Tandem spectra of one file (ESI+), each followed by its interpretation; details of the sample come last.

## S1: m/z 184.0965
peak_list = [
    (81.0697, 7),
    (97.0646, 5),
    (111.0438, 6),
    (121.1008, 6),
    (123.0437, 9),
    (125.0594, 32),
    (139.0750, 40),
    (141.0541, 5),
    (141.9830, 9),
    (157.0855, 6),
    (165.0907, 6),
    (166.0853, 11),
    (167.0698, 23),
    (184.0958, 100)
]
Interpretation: Ion formula C9H14NO3+; adduct and structure open. Estimated probability 1.00. It comes off at 558 s.
Peak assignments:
184.0958 C9H14NO3+ (precursor)
167.0698 C9H11O3+ (loss of NH3)
166.0853 C9H12NO2+ (loss of H2O)
157.0855 C8H13O3+ (loss of HCN)
141.0541 C7H9O3+ (loss of C2H5N)
139.0750 C8H11O2+ (loss of CH3NO)
125.0594 C7H9O2+ (loss of C2H5NO)
123.0437 C7H7O2+ (loss of C2H7NO)
111.0438 C6H7O2+ (loss of C3H7NO)
97.0646 C6H9O+ (loss of C3H5NO2)
81.0697 C6H9+

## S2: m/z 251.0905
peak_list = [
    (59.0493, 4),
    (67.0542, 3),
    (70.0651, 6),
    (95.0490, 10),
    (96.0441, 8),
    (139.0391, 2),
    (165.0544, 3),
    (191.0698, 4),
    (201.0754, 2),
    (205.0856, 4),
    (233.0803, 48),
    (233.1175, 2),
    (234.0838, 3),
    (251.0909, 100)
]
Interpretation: Level 4: C13H14O5 | [M+H]+. It comes off at 561 s.
Peak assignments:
251.0909 C13H15O5+ (precursor)
233.0803 C13H13O4+ (loss of H2O)
205.0856 C12H13O3+ (loss of CH2O2)
201.0754 C9H13O5+ (loss of C4H2)
191.0698 C11H11O3+ (loss of C2H4O2)
165.0544 C9H9O3+ (loss of C4H6O2)
139.0391 C7H7O3+
95.0490 C6H7O+
67.0542 C5H7+
59.0493 C3H7O+

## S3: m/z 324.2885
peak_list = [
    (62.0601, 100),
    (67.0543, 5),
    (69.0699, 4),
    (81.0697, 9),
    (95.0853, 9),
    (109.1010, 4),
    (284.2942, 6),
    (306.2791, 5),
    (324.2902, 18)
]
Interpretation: [M+H]+ of NAE 18:2, C20H37NO2. Estimated probability 0.97. It comes off at 559 s.
Peak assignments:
324.2902 C20H38NO2+ (precursor)
306.2791 C20H36NO+ (loss of H2O)
109.1010 C8H13+
95.0853 C7H11+
81.0697 C6H9+
69.0699 C5H9+
67.0543 C5H7+
62.0601 C2H8NO+

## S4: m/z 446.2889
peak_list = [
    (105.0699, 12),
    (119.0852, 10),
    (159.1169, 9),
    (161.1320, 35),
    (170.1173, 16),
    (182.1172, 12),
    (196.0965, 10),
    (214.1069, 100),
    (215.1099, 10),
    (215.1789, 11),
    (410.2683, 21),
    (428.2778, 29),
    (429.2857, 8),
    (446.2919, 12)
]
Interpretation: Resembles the [M+H]+ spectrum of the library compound (CCC(C)c1c(O)c(C(=O)C2C3C(C)CC(C)CC3C=CC2C2(C)OC2C)c(O)n1C, m/z 430.2952); the precursor differs by +O. That gives C26H39NO5 ([M+H]+). Reads as an extra oxygen (hydroxylated or oxidized form). The scaffold is a hypothesis. It comes off at 560 s.
Peak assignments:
446.2919 C26H40NO5+ (precursor)
428.2778 C26H38NO4+ (loss of H2O)
410.2683 C26H36NO3+ (loss of 2 H2O)
215.1789 C16H23+
214.1069 C10H16NO4+
196.0965 C10H14NO3+
182.1172 C10H16NO2+
170.1173 C9H16NO2+
161.1320 C12H17+
159.1169 C12H15+
119.0852 C9H11+
105.0699 C8H9+

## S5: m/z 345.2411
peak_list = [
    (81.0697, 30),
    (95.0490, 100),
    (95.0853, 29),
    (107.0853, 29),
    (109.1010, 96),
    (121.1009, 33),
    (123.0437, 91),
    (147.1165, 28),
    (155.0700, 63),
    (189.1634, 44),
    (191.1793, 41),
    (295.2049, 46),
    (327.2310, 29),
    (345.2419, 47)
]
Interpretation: Ion formula C22H33O3+; adduct and structure open. Estimated probability 1.00. It comes off at 560 s.
Peak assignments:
345.2419 C22H33O3+ (precursor)
327.2310 C22H31O2+ (loss of H2O)
295.2049 C21H27O+ (loss of CH6O2)
191.1793 C14H23+
189.1634 C14H21+
155.0700 C8H11O3+
147.1165 C11H15+
123.0437 C7H7O2+
121.1009 C9H13+
109.1010 C8H13+
107.0853 C8H11+
95.0853 C7H11+
95.0490 C6H7O+
81.0697 C6H9+

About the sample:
Acquired on: Q Exactive
Method: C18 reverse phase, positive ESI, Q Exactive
Run type: pooled QC
Title: Chemical and Genetic Fungal Diversity
Keywords: LCMS, ALTERNARIA
